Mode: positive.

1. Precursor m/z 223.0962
s 25-100% | 167.034 [C8H7O4+]
m 5-25% | 139.038 [C7H7O3+]; 161.060 [C10H9O2+]; 165.053 [C9H9O3+]; 207.063
w 0-5% | 133.065 [C9H9O+]; 168.036; 189.050
ID: C12H15O4+; most likely C12H14O4 as [M+H]+. No structure assigned. Retention time: 7.7 min.

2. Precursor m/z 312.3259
s 25-100% | 312.326 [C20H42NO+ precursor]
m 5-25% | 88.076 [C4H10NO+]
w 0-5% | 89.079; 105.032; 130.123 [C7H16NO+]; 149.058
ID: C20H42NO+; most likely C20H41NO as [M+H]+. No structure assigned. Retention time: 9.4 min.
Ranked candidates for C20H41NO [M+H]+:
N-hexadecylbutanamide, CCCCCCCCCCCCCCCCNC(=O)CCC, p=6%
4-hexadecylmorpholine, CCCCCCCCCCCCCCCCN1CCOCC1, p=4%
N-hexadecyl-2-methylpropanamide, CCCCCCCCCCCCCCCCNC(=O)C(C)C, p=4%
none of these, p=86%

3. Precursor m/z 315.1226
s 25-100% | 105.033 [C7H5O+]; 149.059 [C9H9O2+]
m 5-25% | 131.002; 149.011; 150.063
w 0-5% | 167.025; 239.045
ID: [M+H]+ of C18H18O5: Diethylene glycol dibenzoate, O=C(OCCOCCOC(=O)c1ccccc1)c1ccccc1, or an isomer much like it. Retention time: 13.9 min.
Ranked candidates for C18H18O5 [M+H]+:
Diethylene glycol dibenzoate, O=C(OCCOCCOC(=O)c1ccccc1)c1ccccc1, p=41%
none of these, p=59%

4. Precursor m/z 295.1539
s 25-100% | 179.033 [C9H7O4+]; 203.069; 221.081 [C12H13O4+]; 239.091 [C12H15O5+]
m 5-25% | 175.074 [C11H11O2+]; 179.070 [C10H11O3+]; 183.028 [C8H7O5+]; 206.057; 222.084; 240.095
ID: C16H23O5+; most likely C16H22O5 as [M+H]+. No structure assigned. Retention time: 7.9 min.

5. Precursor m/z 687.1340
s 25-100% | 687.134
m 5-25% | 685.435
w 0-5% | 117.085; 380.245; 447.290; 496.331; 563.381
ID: No confident match or formula. Retention time: 12.1 min.

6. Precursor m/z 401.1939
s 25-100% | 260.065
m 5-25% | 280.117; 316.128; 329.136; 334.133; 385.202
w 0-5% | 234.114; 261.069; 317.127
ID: No confident match or formula. Retention time: 6.6 min.

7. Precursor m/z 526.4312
s 25-100% | 89.060; 133.085; 177.111; 327.201 [C14H31O8+]
m 5-25% | 134.087; 283.174 [C12H27O7+]; 328.205
ID: C27H60NO8+; most likely C27H56O8 as [M+NH4]+. No structure assigned. Likely class: Organooxygen compounds. Retention time: 8.1 min.
Ranked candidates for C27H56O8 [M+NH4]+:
CCCCCCCCCCCCCOCCOCCOCCOCCOCCOCCOCCO, p=19%
CCCCCCCCCCCC(C)OCCOCCOCCOCCOCCOCCOCCO (in silico), p=10%
none of these, p=71%

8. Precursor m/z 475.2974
s 25-100% | 251.046 [C12H12O4P+]; 307.109 [C16H20O4P+]; 363.171 [C20H28O4P+]
m 5-25% | 252.052; 308.112; 364.176; 419.232 [C24H36O4P+]
ID: C28H44O4P+; most likely C28H43O4P as [M+H]+. No structure assigned. Likely class: Organic phosphoric acids and derivatives. Retention time: 8.3 min.
Ranked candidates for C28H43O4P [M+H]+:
bis(2,4-ditert-butylphenyl) hydrogen phosphate, CC(C)(C)c1ccc(OP(=O)(O)Oc2ccc(C(C)(C)C)cc2C(C)(C)C)c(C(C)(C)C)c1, p=30%
bis(2,6-ditert-butylphenyl) hydrogen phosphate, CC(C)(C)c1cccc(C(C)(C)C)c1OP(=O)(O)Oc1c(C(C)(C)C)cccc1C(C)(C)C, p=7%
CC(C)(C)CC(C)(C)c1ccc(OP(=O)(O)Oc2ccc(C(C)(C)CC(C)(C)C)cc2)cc1, p=4%
bis(3,5-ditert-butylphenyl) hydrogen phosphate, CC(C)(C)c1cc(OP(=O)(O)Oc2cc(C(C)(C)C)cc(C(C)(C)C)c2)cc(C(C)(C)C)c1, p=3%
none of these, p=56%

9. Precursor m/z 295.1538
s 25-100% | 179.034 [C9H7O4+]; 221.080 [C12H13O4+]; 239.091 [C12H15O5+]
m 5-25% | 175.075 [C11H11O2+]; 179.072; 183.031; 203.070; 206.056; 222.084; 240.094
ID: C16H23O5+; most likely C16H22O5 as [M+H]+. No structure assigned. Retention time: 6.6 min.

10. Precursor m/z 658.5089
s 25-100% | 89.059 [C4H9O2+]; 133.086 [C6H13O3+]; 177.112 [C8H17O4+]; 459.282
m 5-25% | 131.073; 134.093; 265.165 [C12H25O6+]; 415.252 [C18H39O10+]; 460.285; 658.512 [C33H72NO11+ precursor]
ID: C33H72NO11+; most likely C33H68O11 as [M+NH4]+. No structure assigned. Likely class: Organooxygen compounds. Retention time: 8.1 min.
Ranked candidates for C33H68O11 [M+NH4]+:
CCCCCCCCCCCC(C)OCCOCCOCCOCCOCCOCCOCCOCCOCCOCCO, p=13%
C13-Alcohol-10-ethoxylate, CCCCCCCCCCCCCOCCOCCOCCOCCOCCOCCOCCOCCOCCOCCO, p=11%
none of these, p=76%

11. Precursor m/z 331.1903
s 25-100% | 131.085 [C10H11+]; 149.059 [C9H9O2+]; 149.133; 159.080 [C11H11O+]; 173.133 [C13H17+]; 177.054 [C10H9O3+]; 201.127 [C14H17O+]; 295.168 [C20H23O2+]
m 5-25% | 225.127 [C16H17O+]; 313.179 [C20H25O3+]
ID: Ion formula C20H27O4+; adduct and structure open. Retention time: 6.7 min.

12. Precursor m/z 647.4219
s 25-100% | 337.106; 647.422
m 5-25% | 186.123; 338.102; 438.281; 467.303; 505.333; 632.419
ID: Unknown. Retention time: 11.4 min.

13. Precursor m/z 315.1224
s 25-100% | 105.033 [C7H5O+]; 149.059 [C9H9O2+]
m 5-25% | 131.002; 149.012; 150.060; 167.020; 239.045
w 0-5% | 164.984
ID: [M+H]+ of C18H18O5: Diethylene glycol dibenzoate, O=C(OCCOCCOC(=O)c1ccccc1)c1ccccc1, or an isomer much like it. Retention time: 13.5 min.
Ranked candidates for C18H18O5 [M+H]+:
Diethylene glycol dibenzoate, O=C(OCCOCCOC(=O)c1ccccc1)c1ccccc1, p=41%
none of these, p=59%

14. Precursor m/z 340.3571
s 25-100% | 340.357 [C22H46NO+ precursor]
m 5-25% | 88.076 [C4H10NO+]
w 0-5% | 163.074; 270.317; 338.342
ID: C22H46NO+; most likely C22H45NO as [M+H]+. No structure assigned. Retention time: 10.0 min.
Ranked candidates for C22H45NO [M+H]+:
N-octadecylbutanamide, CCCCCCCCCCCCCCCCCCNC(=O)CCC, p=11%
4-octadecylmorpholine, CCCCCCCCCCCCCCCCCCN1CCOCC1, p=6%
2-methyl-N-octadecylpropanamide, CCCCCCCCCCCCCCCCCCNC(=O)C(C)C, p=3%
none of these, p=80%

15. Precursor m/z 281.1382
s 25-100% | 207.065 [C11H11O4+]; 225.076 [C11H13O5+]
m 5-25% | 133.065 [C9H9O+]; 161.059 [C10H9O2+]; 165.053 [C9H9O3+]; 179.070 [C10H11O3+]; 189.054; 208.069
w 0-5% | 123.079 [C8H11O+]; 151.075 [C9H11O2+]
ID: C15H21O5+; most likely C15H20O5 as [M+H]+. No structure assigned. Retention time: 7.7 min.

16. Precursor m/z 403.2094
s 25-100% | 205.048 [C11H9O4+]; 260.065 [C12H13NaO5+•]
m 5-25% | 245.078 [C12H14NaO4+]; 261.067; 261.110 [C13H18NaO4+]; 301.138; 316.129 [C16H21NaO5+•]; 329.135 [C17H22NaO5+]; 334.140; 385.204
ID: C21H32NaO6+; most likely C21H32O6 as [M+Na]+. No structure assigned. Retention time: 6.6 min.

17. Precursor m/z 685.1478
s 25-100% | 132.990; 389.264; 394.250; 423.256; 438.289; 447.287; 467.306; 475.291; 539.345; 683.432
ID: No annotation. Retention time: 12.0 min.

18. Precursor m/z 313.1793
s 25-100% | 105.032 [C7H5O+]; 149.059 [C9H9O2+]; 173.132 [C13H17+]; 201.127 [C14H17O+]
m 5-25% | 131.084 [C10H11+]; 149.012; 159.080 [C11H11O+]; 202.130; 225.126; 295.168 [C20H23O2+]
ID: Ion formula C20H25O3+; adduct and structure open. Retention time: 6.7 min.

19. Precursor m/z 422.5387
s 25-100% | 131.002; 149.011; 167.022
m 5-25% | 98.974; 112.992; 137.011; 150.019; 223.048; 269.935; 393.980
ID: Unassigned. Retention time: 13.4 min.

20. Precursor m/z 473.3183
s 25-100% | 305.130 [C17H22O3P+]; 361.192 [C21H30O3P+]
m 5-25% | 249.067 [C13H14O3P+]; 306.134; 362.197; 417.256 [C25H38O3P+]; 418.256
w 0-5% | 473.321 [C29H46O3P+ precursor]
ID: C29H46O3P+; most likely C29H45O3P as [M+H]+. No structure assigned. Likely class: Benzene and substituted derivatives. Retention time: 9.8 min.
Ranked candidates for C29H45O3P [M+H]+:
CC(C)(C)c1ccc(OP(C)(=O)Oc2ccc(C(C)(C)C)cc2C(C)(C)C)c(C(C)(C)C)c1, p=25%
bis(2,4-ditert-butylphenyl) methyl phosphite, COP(Oc1ccc(C(C)(C)C)cc1C(C)(C)C)Oc1ccc(C(C)(C)C)cc1C(C)(C)C, p=14%
Cc1cc(C(C)(C)C)c(OP(O)Oc2ccc(C(C)(C)C)cc2C(C)(C)C)c(C(C)(C)C)c1, p=11%
none of these, p=50%

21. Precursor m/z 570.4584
s 25-100% | 89.060 [C4H9O2+]; 133.086 [C6H13O3+]; 177.112 [C8H17O4+]; 371.230
m 5-25% | 283.175 [C12H27O7+]; 372.229
ID: C29H64NO9+; most likely C29H60O9 as [M+NH4]+. No structure assigned. Likely class: Organooxygen compounds. Retention time: 8.1 min.
Ranked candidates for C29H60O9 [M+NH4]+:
CCCCCCCCCCCC(C)OCCOCCOCCOCCOCCOCCOCCOCCO, p=26%
CCCCCCCCCCCCCOCCOCCOCCOCCOCCOCCOCCOCCO, p=14%
CCCCCCCCCCC(CC)OCCOCCOCCOCCOCCOCCOCCOCCO (in silico), p=4%
CCCCCCC(CCCCCC)OCCOCCOCCOCCOCCOCCOCCOCCO (in silico), p=3%
none of these, p=53%

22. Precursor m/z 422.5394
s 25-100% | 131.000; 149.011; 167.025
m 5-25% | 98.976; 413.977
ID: Unknown. Retention time: 7.8 min.

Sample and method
Source given for the study: food fermentation metagenome
MS platform: maXis
Preparation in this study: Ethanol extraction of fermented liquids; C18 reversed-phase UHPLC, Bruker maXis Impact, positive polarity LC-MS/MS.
Sample: method: C18 RP-UHPLC, positive mode, maXis Impact; setting: beverage; extract: ethanol; material: Beer; food ontology: beer
Dataset: GFOP - Food - Plate3 fermentedLQ
MassIVE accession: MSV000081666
